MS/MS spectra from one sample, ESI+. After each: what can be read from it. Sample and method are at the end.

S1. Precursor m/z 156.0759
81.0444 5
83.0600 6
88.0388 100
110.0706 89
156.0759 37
Ion formula C6H10N3O2+; adduct and structure open. Confidence 1.00. RT 0.8 min.
Peaks:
- 81.0444 C4H5N2+ (loss of C2H5NO2)
- 83.0600 C4H7N2+ (loss of C2H3NO2)
- 88.0388 C3H6NO2+ (loss of C3H4N2)
- 110.0706 C5H8N3+ (loss of CH2O2)
- 156.0759 precursor

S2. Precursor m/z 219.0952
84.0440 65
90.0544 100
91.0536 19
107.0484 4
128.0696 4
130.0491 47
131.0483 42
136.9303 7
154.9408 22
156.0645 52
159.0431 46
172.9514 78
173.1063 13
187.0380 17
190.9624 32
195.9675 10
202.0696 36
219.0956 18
Likely formula C8H14N2O5 ([M+H]+, ion C8H15N2O5+). Class: Carboxylic acids and derivatives. Confidence 0.99. RT 0.8 min.
Possible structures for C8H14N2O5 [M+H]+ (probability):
- 46% CC(NC(=O)CCC(N)C(=O)O)C(=O)O
- 54% none of these
Peaks:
- 84.0440 C4H6NO+
- 90.0544 C3H8NO2+
- 91.0536 C7H7+
- 107.0484 C7H7O+
- 128.0696 C6H10NO2+ (loss of C2H5NO3)
- 130.0491 C5H8NO3+ (loss of C3H7NO2)
- 156.0645 C7H10NO3+ (loss of CH5NO2)
- 202.0696 C8H12NO5+ (loss of NH3)
- 219.0956 precursor

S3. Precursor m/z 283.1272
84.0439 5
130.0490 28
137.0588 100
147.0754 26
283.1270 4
Likely formula C13H18N2O5 ([M+H]+, ion C13H19N2O5+). Confidence 1.00. RT 0.6 min.
Possible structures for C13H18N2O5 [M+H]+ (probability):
- 13% COc1cc(CNC(CCC(N)=O)C(=O)O)ccc1O
- 6% COc1cc(CNC(=O)CCC(N)C(=O)O)ccc1O (in silico)
- 81% none of these
Peaks:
- 84.0439 C4H6NO+
- 130.0490 C5H8NO3+
- 137.0588 C8H9O2+
- 147.0754 C5H11N2O3+
- 283.1270 precursor

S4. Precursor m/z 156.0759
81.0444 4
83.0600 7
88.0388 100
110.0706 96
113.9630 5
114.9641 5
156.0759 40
Ion formula C6H10N3O2+; adduct and structure open. Class: Carboxylic acids and derivatives. Confidence 1.00. RT 0.9 min.
Peaks:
- 81.0444 C4H5N2+ (loss of C2H5NO2)
- 83.0600 C4H7N2+ (loss of C2H3NO2)
- 88.0388 C3H6NO2+ (loss of C3H4N2)
- 110.0706 C5H8N3+ (loss of CH2O2)
- 156.0759 precursor

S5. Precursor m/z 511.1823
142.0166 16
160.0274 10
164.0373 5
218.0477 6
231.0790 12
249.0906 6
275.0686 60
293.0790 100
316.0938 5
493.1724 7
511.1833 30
No annotation. RT 0.9 min.

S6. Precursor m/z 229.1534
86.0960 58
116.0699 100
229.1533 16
Likely formula C11H20N2O3 ([M+H]+, ion C11H21N2O3+). Confidence 0.98. RT 0.8 min.
Peaks:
- 86.0960 C5H12N+
- 116.0699 C5H10NO2+
- 229.1533 precursor

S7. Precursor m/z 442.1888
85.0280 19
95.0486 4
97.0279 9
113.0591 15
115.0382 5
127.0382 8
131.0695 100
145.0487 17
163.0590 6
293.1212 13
Likely formula C17H28O12 ([M+NH4]+, ion C17H32NO12+). Confidence 0.99. RT 0.6 min.
Peaks:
- 85.0280 C4H5O2+
- 95.0486 C6H7O+
- 97.0279 C5H5O2+
- 113.0591 C6H9O2+
- 115.0382 C5H7O3+
- 127.0382 C6H7O3+
- 131.0695 C6H11O3+
- 145.0487 C6H9O4+
- 163.0590 C6H11O5+
- 293.1212 C12H21O8+

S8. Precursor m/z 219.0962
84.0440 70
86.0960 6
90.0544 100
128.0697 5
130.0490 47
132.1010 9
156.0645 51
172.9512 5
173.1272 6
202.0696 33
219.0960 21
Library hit: Gamma-Glutamylalanine; C8H14N2O5; [M+H]+; CC(NC(=O)CCC(N)C(=O)O)C(=O)O. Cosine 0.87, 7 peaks. RT 0.5 min.
Peaks:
- 84.0440 C4H6NO+
- 90.0544 C3H8NO2+
- 128.0697 C6H10NO2+ (loss of C2H5NO3)
- 130.0490 C5H8NO3+ (loss of C3H7NO2)
- 156.0645 C7H10NO3+ (loss of CH5NO2)
- 202.0696 C8H12NO5+ (loss of NH3)
- 219.0960 precursor

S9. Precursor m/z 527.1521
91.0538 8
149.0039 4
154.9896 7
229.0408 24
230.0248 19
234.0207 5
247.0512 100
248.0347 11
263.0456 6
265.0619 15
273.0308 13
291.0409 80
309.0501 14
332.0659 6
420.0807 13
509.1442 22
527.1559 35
Level 4: C18H20F2N10O7 | [M+H]+. RT 0.9 min.
Peaks:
- 91.0538 C7H7+
- 149.0039 C5H3F2O3+
- 154.9896 C2HF2N2O4+
- 420.0807 C11H12F2N9O7+
- 509.1442 C18H19F2N10O6+ (loss of H2O)
- 527.1559 precursor

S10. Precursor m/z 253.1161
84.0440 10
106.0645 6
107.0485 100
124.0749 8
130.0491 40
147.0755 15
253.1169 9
Likely formula C12H16N2O4 ([M+H]+, ion C12H17N2O4+). Confidence 0.99. RT 0.9 min.
Possible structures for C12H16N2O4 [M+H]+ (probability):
- 42% NC(CCC(=O)NCc1ccc(O)cc1)C(=O)O
- 7% NC(CCC(=O)NCc1ccccc1O)C(=O)O
- 51% none of these
Peaks:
- 84.0440 C4H6NO+
- 106.0645 C7H8N+
- 107.0485 C7H7O+
- 124.0749 C7H10NO+
- 130.0491 C5H8NO3+
- 147.0755 C5H11N2O3+
- 253.1169 precursor

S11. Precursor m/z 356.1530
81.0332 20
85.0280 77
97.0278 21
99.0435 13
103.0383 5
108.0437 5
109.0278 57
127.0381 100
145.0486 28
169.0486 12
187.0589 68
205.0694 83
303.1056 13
Likely formula C13H22O10 ([M+NH4]+, ion C13H26NO10+). Confidence 0.98. RT 0.7 min.
Peaks:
- 81.0332 C5H5O+
- 85.0280 C4H5O2+
- 97.0278 C5H5O2+
- 99.0435 C5H7O2+
- 103.0383 C4H7O3+
- 109.0278 C6H5O2+
- 127.0381 C6H7O3+
- 145.0486 C6H9O4+
- 169.0486 C8H9O4+
- 187.0589 C8H11O5+
- 205.0694 C8H13O6+
- 303.1056 C13H19O8+ (loss of 2 H2O + NH3)

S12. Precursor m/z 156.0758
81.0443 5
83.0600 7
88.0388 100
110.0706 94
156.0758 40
Ion formula C6H10N3O2+; adduct and structure open. Class: Carboxylic acids and derivatives. Confidence 1.00. RT 0.7 min.
Peaks:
- 81.0443 C4H5N2+ (loss of C2H5NO2)
- 83.0600 C4H7N2+ (loss of C2H3NO2)
- 88.0388 C3H6NO2+ (loss of C3H4N2)
- 110.0706 C5H8N3+ (loss of CH2O2)
- 156.0758 precursor

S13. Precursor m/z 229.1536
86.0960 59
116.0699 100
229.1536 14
Likely formula C11H20N2O3 ([M+H]+, ion C11H21N2O3+). Class: Carboxylic acids and derivatives. Confidence 0.99. RT 0.9 min.
Possible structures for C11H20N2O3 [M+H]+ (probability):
- 29% H-Ile-Pro-OH, CCC(C)C(N)C(=O)N1CCCC1C(=O)O
- 17% Leucylproline, CC(C)CC(N)C(=O)N1CCCC1C(=O)O
- 54% none of these
Peaks:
- 86.0960 C5H12N+
- 116.0699 C5H10NO2+
- 229.1536 precursor

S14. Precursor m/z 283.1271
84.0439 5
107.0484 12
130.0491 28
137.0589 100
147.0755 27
Likely formula C13H18N2O5 ([M+H]+, ion C13H19N2O5+). Confidence 1.00. RT 0.7 min.
Possible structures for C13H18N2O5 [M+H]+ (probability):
- 13% COc1cc(CNC(CCC(N)=O)C(=O)O)ccc1O
- 6% COc1cc(CNC(=O)CCC(N)C(=O)O)ccc1O (in silico)
- 81% none of these
Peaks:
- 84.0439 C4H6NO+
- 107.0484 C7H7O+
- 130.0491 C5H8NO3+
- 137.0589 C8H9O2+
- 147.0755 C5H11N2O3+

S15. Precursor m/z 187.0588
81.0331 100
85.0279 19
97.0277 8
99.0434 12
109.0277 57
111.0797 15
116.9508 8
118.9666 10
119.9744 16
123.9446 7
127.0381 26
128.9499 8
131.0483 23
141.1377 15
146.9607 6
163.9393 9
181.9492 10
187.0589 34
Ion formula C8H11O5+; adduct and structure open. Another ion of the same compound would help confirm this. Confidence 0.98. RT 0.8 min.
Peaks:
- 81.0331 C5H5O+
- 85.0279 C4H5O2+
- 97.0277 C5H5O2+ (loss of C3H6O3)
- 99.0434 C5H7O2+ (loss of C3H4O3)
- 109.0277 C6H5O2+ (loss of C2H6O3)
- 127.0381 C6H7O3+ (loss of C2H4O2)
- 187.0589 precursor

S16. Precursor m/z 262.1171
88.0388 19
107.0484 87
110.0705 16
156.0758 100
Likely formula C13H15N3O3 ([M+H]+, ion C13H16N3O3+). Confidence 0.99. RT 0.8 min.
Peaks:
- 88.0388 C3H6NO2+
- 107.0484 C7H7O+
- 110.0705 C5H8N3+
- 156.0758 C6H10N3O2+

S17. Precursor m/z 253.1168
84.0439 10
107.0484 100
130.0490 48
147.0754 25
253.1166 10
Ion formula C12H17N2O4+; adduct and structure open. Class: Carboxylic acids and derivatives. Confidence 1.00. RT 0.6 min.
Peaks:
- 84.0439 C4H6NO+
- 107.0484 C7H7O+
- 130.0490 C5H8NO3+
- 147.0754 C5H11N2O3+
- 253.1166 precursor

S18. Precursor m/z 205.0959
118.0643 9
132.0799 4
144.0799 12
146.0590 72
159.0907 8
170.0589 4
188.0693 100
[M+H]+ of Tryptophan (C11H12N2O2); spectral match. NC(Cc1c[nH]c2ccccc12)C(=O)O The spectrum does not separate it from O=C(O)CNCc1c[nH]c2ccccc12. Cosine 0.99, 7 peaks. RT 0.9 min.
Peaks:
- 118.0643 C8H8N+ (loss of C3H5NO2)
- 132.0799 C9H10N+ (loss of C2H3NO2)
- 144.0799 C10H10N+ (loss of CH3NO2)
- 146.0590 C9H8NO+ (loss of C2H5NO)
- 159.0907 C10H11N2+ (loss of CH2O2)
- 170.0589 C11H8NO+ (loss of H2O + NH3)
- 188.0693 C11H10NO2+ (loss of NH3)

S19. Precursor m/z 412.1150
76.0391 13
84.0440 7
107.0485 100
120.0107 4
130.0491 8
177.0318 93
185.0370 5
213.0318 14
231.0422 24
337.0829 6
Ion formula C17H22N3O7S+; adduct and structure open. Confidence 0.99. RT 0.9 min.
Peaks:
- 76.0391 C2H6NO2+
- 84.0440 C4H6NO+
- 107.0485 C7H7O+
- 120.0107 C3H6NO2S+
- 130.0491 C5H8NO3+
- 337.0829 C15H17N2O5S+ (loss of C2H5NO2)

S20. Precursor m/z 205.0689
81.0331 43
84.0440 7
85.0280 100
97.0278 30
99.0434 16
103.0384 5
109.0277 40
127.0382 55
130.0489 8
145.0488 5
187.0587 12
Ion formula C8H13O6+; adduct and structure open. Confidence 1.00. RT 0.8 min.
Peaks:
- 81.0331 C5H5O+
- 85.0280 C4H5O2+
- 97.0278 C5H5O2+
- 99.0434 C5H7O2+
- 103.0384 C4H7O3+
- 109.0277 C6H5O2+ (loss of C2H8O4)
- 127.0382 C6H7O3+ (loss of C2H6O3)
- 145.0488 C6H9O4+ (loss of C2H4O2)
- 187.0587 C8H11O5+ (loss of H2O)

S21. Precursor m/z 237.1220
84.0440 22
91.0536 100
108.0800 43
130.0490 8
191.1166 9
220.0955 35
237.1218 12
Ion formula C12H17N2O3+; adduct and structure open. Class: Carboxylic acids and derivatives. Confidence 1.00. RT 0.9 min.
Peaks:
- 84.0440 C4H6NO+
- 91.0536 C7H7+
- 108.0800 C7H10N+
- 130.0490 C5H8NO3+
- 191.1166 C11H15N2O+ (loss of CH2O2)
- 220.0955 C12H14NO3+ (loss of NH3)
- 237.1218 precursor

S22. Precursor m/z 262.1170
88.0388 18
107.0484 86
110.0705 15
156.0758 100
Likely formula C13H15N3O3 ([M+H]+, ion C13H16N3O3+). Class: Carboxylic acids and derivatives. Confidence 0.99. RT 0.9 min.
Peaks:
- 88.0388 C3H6NO2+
- 107.0484 C7H7O+
- 110.0705 C5H8N3+
- 156.0758 C6H10N3O2+

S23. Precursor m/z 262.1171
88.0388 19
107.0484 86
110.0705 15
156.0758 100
Likely formula C13H15N3O3 ([M+H]+, ion C13H16N3O3+). Confidence 0.99. RT 0.7 min.
Peaks:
- 88.0388 C3H6NO2+
- 107.0484 C7H7O+
- 110.0705 C5H8N3+
- 156.0758 C6H10N3O2+

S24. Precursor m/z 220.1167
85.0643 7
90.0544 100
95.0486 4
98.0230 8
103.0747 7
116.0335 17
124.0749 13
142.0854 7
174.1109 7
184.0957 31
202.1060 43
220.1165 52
Putatively pantothenic acid (C9H17NO5, [M+H]+): CC(C)(CO)C(O)C(=O)NCCC(=O)O. RT 0.6 min.
Peaks:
- 85.0643 C5H9O+
- 90.0544 C3H8NO2+
- 95.0486 C6H7O+
- 98.0230 C4H4NO2+
- 103.0747 C5H11O2+
- 116.0335 C4H6NO3+
- 124.0749 C7H10NO+ (loss of C2H8O4)
- 142.0854 C7H12NO2+ (loss of C2H6O3)
- 174.1109 C8H16NO3+ (loss of CH2O2)
- 184.0957 C9H14NO3+ (loss of 2 H2O)
- 202.1060 C9H16NO4+ (loss of H2O)
- 220.1165 precursor

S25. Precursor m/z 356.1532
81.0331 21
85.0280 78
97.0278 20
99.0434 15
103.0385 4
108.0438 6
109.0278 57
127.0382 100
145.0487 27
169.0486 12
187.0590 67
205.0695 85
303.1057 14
Likely formula C13H22O10 ([M+NH4]+, ion C13H26NO10+). Confidence 0.98. RT 0.8 min.
Peaks:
- 81.0331 C5H5O+
- 85.0280 C4H5O2+
- 97.0278 C5H5O2+
- 99.0434 C5H7O2+
- 103.0385 C4H7O3+
- 109.0278 C6H5O2+
- 127.0382 C6H7O3+
- 145.0487 C6H9O4+
- 169.0486 C8H9O4+
- 187.0590 C8H11O5+
- 205.0695 C8H13O6+
- 303.1057 C13H19O8+ (loss of 2 H2O + NH3)

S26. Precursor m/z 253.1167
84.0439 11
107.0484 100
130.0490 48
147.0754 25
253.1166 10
Ion formula C12H17N2O4+; adduct and structure open. Class: Carboxylic acids and derivatives. Confidence 1.00. RT 0.5 min.
Peaks:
- 84.0439 C4H6NO+
- 107.0484 C7H7O+
- 130.0490 C5H8NO3+
- 147.0754 C5H11N2O3+
- 253.1166 precursor

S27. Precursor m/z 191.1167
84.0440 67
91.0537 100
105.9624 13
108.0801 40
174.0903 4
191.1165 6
Likely formula C11H14N2O ([M+H]+, ion C11H15N2O+). Confidence 0.98. RT 0.9 min.
Peaks:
- 84.0440 C4H6NO+
- 91.0537 C7H7+
- 108.0801 C7H10N+ (loss of C4H5NO)
- 174.0903 C11H12NO+ (loss of NH3)
- 191.1165 precursor

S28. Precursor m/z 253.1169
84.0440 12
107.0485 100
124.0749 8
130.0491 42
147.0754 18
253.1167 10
Likely formula C12H16N2O4 ([M+H]+, ion C12H17N2O4+). Confidence 0.99. RT 0.7 min.
Possible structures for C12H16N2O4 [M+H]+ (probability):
- 42% NC(CCC(=O)NCc1ccc(O)cc1)C(=O)O
- 7% NC(CCC(=O)NCc1ccccc1O)C(=O)O
- 51% none of these
Peaks:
- 84.0440 C4H6NO+
- 107.0485 C7H7O+
- 124.0749 C7H10NO+
- 130.0491 C5H8NO3+
- 147.0754 C5H11N2O3+
- 253.1167 precursor

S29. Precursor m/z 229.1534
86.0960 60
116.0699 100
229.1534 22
Likely formula C11H20N2O3 ([M+H]+, ion C11H21N2O3+). Confidence 0.98. RT 0.7 min.
Peaks:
- 86.0960 C5H12N+
- 116.0699 C5H10NO2+
- 229.1534 precursor

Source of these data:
Sample origin: Cucumis melo
MS platform: Q Exactive
Treatment: TasA
Material: seed radicle
Title: Bacterized roots 3 (missing samples)
Keywords: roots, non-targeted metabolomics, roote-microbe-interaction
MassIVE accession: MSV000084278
